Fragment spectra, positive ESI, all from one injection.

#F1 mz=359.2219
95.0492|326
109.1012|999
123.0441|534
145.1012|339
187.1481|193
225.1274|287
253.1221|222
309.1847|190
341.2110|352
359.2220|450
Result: Ion formula C22H31O4+; adduct and structure open. Likely class: Prenol lipids. tR 4.2 min.
Assigned peaks: 359.2220 C22H31O4+ precursor; 341.2110 C22H29O3+; 309.1847 C21H25O2+; 225.1274 C16H17O+; 187.1481 C14H19+; 145.1012 C11H13+; 123.0441 C7H7O2+; 109.1012 C8H13+; 95.0492 C6H7O+

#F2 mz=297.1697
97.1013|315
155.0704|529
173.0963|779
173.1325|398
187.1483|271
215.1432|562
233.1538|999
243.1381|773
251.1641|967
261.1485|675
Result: Ion C16H25O5+, likely [M+H]+ of C16H24O5; structure open. tR 4.3 min.
Assigned peaks: 261.1485 C16H21O3+; 251.1641 C15H23O3+; 243.1381 C16H19O2+; 233.1538 C15H21O2+; 215.1432 C15H19O+; 187.1483 C14H19+; 173.1325 C13H17+; 155.0704 C8H11O3+; 97.1013 C7H13+

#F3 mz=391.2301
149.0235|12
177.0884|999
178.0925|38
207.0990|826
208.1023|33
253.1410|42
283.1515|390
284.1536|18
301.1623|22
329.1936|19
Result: [M+H]+ of Hexa(methoxymethyl)melamine (C15H30N6O6); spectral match. COCN(COC)c1nc(N(COC)COC)nc(N(COC)COC)n1. Class: Organic nitrogen compounds / Organonitrogen compounds. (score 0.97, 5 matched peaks). tR 4.4 min.
Assigned peaks: 329.1936 C13H25N6O4+; 301.1623 C11H21N6O4+; 207.0990 C8H11N6O+; 177.0884 C7H9N6+

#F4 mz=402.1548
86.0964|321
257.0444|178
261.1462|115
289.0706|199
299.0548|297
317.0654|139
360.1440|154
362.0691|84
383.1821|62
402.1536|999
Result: Tentative composition C21H24NO7+. tR 4.3 min.
Assigned peaks: 402.1536 C21H24NO7+ precursor; 360.1440 C19H22NO6+; 317.0654 C16H13O7+; 299.0548 C16H11O6+; 289.0706 C15H13O6+; 257.0444 C14H9O5+; 86.0964 C5H12N+

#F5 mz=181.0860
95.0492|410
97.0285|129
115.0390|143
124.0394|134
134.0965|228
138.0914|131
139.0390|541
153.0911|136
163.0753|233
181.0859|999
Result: Ion formula C10H13O3+; adduct and structure open. tR 4.4 min.
Assigned peaks: 181.0859 C10H13O3+ precursor; 163.0753 C10H11O2+; 153.0911 C9H13O2+; 139.0390 C7H7O3+; 115.0390 C5H7O3+; 97.0285 C5H5O2+; 95.0492 C6H7O+

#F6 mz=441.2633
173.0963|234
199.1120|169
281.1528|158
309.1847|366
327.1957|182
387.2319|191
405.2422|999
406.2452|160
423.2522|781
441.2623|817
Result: Ion formula C27H37O5+; adduct and structure open. tR 4.3 min.
Assigned peaks: 441.2623 C27H37O5+ precursor; 423.2522 C27H35O4+; 405.2422 C27H33O3+; 387.2319 C27H31O2+; 327.1957 C21H27O3+; 309.1847 C21H25O2+; 281.1528 C19H21O2+; 199.1120 C14H15O+; 173.0963 C12H13O+

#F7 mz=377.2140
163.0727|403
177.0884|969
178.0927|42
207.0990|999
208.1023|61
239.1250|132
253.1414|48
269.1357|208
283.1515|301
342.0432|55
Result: [M+H]+ of C14H28N6O6; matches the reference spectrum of COCN(CO)c1nc(N(COC)COC)nc(N(COC)COC)n1. tR 4.4 min.
Assigned peaks: 283.1515 C11H19N6O3+; 207.0990 C8H11N6O+; 177.0884 C7H9N6+; 163.0727 C6H7N6+

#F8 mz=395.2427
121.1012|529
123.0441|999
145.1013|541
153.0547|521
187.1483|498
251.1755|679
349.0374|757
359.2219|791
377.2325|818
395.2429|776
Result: Ion formula C22H35O6+; adduct and structure open. Likely class: Prenol lipids. tR 4.3 min.
Assigned peaks: 395.2429 C22H35O6+ precursor; 377.2325 C22H33O5+; 359.2219 C22H31O4+; 187.1483 C14H19+; 153.0547 C8H9O3+; 145.1013 C11H13+; 123.0441 C7H7O2+; 121.1012 C9H13+

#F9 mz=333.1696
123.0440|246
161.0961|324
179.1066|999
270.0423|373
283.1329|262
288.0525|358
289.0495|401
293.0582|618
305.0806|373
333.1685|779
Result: Ion formula C19H25O5+; adduct and structure open. tR 4.4 min.
Assigned peaks: 333.1685 C19H25O5+ precursor; 283.1329 C18H19O3+; 179.1066 C11H15O2+; 161.0961 C11H13O+; 123.0440 C7H7O2+

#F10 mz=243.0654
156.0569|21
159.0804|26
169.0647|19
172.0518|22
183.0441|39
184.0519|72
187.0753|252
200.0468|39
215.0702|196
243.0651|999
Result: Ion formula C14H11O4+; adduct and structure open. tR 4.2 min.
Assigned peaks: 243.0651 C14H11O4+ precursor; 215.0702 C13H11O3+; 200.0468 C12H8O3+•; 187.0753 C12H11O2+; 184.0519 C12H8O2+•; 183.0441 C12H7O2+; 169.0647 C12H9O+; 159.0804 C11H11O+

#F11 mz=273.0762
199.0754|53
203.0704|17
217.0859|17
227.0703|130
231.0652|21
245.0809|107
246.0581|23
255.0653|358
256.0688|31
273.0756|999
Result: Ion formula C15H13O5+; adduct and structure open. tR 4.3 min.
Assigned peaks: 273.0756 C15H13O5+ precursor; 255.0653 C15H11O4+; 245.0809 C14H13O4+; 231.0652 C13H11O4+; 227.0703 C14H11O3+; 217.0859 C13H13O3+; 203.0704 C12H11O3+; 199.0754 C13H11O2+

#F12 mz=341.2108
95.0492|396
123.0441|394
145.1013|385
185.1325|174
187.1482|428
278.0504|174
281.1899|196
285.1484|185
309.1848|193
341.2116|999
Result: Ion formula C22H29O3+; adduct and structure open. tR 4.3 min.
Assigned peaks: 341.2116 C22H29O3+ precursor; 309.1848 C21H25O2+; 285.1484 C18H21O3+; 281.1899 C20H25O+; 187.1482 C14H19+; 185.1325 C14H17+; 145.1013 C11H13+; 123.0441 C7H7O2+; 95.0492 C6H7O+

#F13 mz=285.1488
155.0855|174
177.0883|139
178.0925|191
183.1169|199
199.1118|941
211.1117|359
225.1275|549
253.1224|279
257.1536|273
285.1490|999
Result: Ion formula C18H21O3+; adduct and structure open. tR 4.3 min.
Assigned peaks: 285.1490 C18H21O3+ precursor; 257.1536 C17H21O2+; 253.1224 C17H17O2+; 225.1275 C16H17O+; 211.1117 C15H15O+; 199.1118 C14H15O+; 183.1169 C14H15+; 155.0855 C12H11+

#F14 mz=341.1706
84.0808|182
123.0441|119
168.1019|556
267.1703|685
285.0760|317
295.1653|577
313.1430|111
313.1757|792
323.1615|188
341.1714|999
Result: Ion formula C16H25N2O6+; adduct and structure open. tR 4.2 min.
Assigned peaks: 341.1714 C16H25N2O6+ precursor; 313.1757 C15H25N2O5+; 295.1653 C15H23N2O4+; 267.1703 C14H23N2O3+; 168.1019 C9H14NO2+; 123.0441 C7H7O2+; 84.0808 C5H10N+

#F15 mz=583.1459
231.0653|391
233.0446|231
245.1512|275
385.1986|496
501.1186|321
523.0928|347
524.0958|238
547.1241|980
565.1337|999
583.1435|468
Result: Ion C29H27O13+, likely [M+H]+ of C29H26O13; structure open. tR 4.2 min.
Assigned peaks: 583.1435 C29H27O13+ precursor; 565.1337 C29H25O12+; 547.1241 C29H23O11+; 524.0958 C26H20O12+•; 501.1186 C28H21O9+; 233.0446 C12H9O5+; 231.0653 C13H11O4+

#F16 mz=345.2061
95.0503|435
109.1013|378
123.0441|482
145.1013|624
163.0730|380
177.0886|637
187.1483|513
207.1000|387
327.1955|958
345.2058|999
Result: Ion formula C21H29O4+; adduct and structure open. tR 4.3 min.
Assigned peaks: 345.2058 C21H29O4+ precursor; 327.1955 C21H27O3+; 187.1483 C14H19+; 145.1013 C11H13+; 123.0441 C7H7O2+; 109.1013 C8H13+

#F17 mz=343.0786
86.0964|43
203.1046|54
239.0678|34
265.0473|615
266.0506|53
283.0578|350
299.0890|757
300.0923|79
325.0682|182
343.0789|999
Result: Ion C16H16NaO7+, likely [M+Na]+ of C16H16O7; structure open. tR 4.2 min.
Assigned peaks: 343.0789 C16H16NaO7+ precursor; 325.0682 C16H14NaO6+; 299.0890 C15H16NaO5+; 283.0578 C14H12NaO5+; 265.0473 C14H10NaO4+; 239.0678 C13H12NaO3+

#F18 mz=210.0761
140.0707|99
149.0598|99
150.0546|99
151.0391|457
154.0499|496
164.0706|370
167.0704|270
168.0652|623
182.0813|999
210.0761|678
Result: Ion C10H12NO4+, likely [M+H]+ of C10H11NO4; structure open. tR 4.3 min.
Assigned peaks: 210.0761 C10H12NO4+ precursor; 182.0813 C9H12NO3+; 168.0652 C8H10NO3+; 167.0704 C9H11O3+; 164.0706 C9H10NO2+; 154.0499 C7H8NO3+; 151.0391 C8H7O3+; 150.0546 C8H8NO2+; 149.0598 C9H9O2+; 140.0707 C7H10NO2+

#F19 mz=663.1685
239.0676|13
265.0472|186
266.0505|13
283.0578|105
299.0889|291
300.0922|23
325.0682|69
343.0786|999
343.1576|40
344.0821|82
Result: Ion formula C32H32NaO14+; adduct and structure open. tR 4.2 min.
Assigned peaks: 343.0786 C16H16NaO7+; 325.0682 C16H14NaO6+; 299.0889 C15H16NaO5+; 283.0578 C14H12NaO5+; 265.0472 C14H10NaO4+

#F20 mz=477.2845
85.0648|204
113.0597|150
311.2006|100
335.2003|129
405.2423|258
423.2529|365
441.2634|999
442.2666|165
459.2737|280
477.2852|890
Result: Ion formula C27H41O7+; adduct and structure open. tR 4.2 min.
Assigned peaks: 477.2852 C27H41O7+ precursor; 459.2737 C27H39O6+; 441.2634 C27H37O5+; 423.2529 C27H35O4+; 405.2423 C27H33O3+; 311.2006 C21H27O2+; 113.0597 C6H9O2+; 85.0648 C5H9O+

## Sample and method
Source: Alternaria
MS platform: Q Exactive
Sample: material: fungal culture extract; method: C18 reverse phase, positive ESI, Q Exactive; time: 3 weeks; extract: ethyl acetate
Data set: Chemical and Genetic Fungal Diversity
Keywords: LCMS, ALTERNARIA
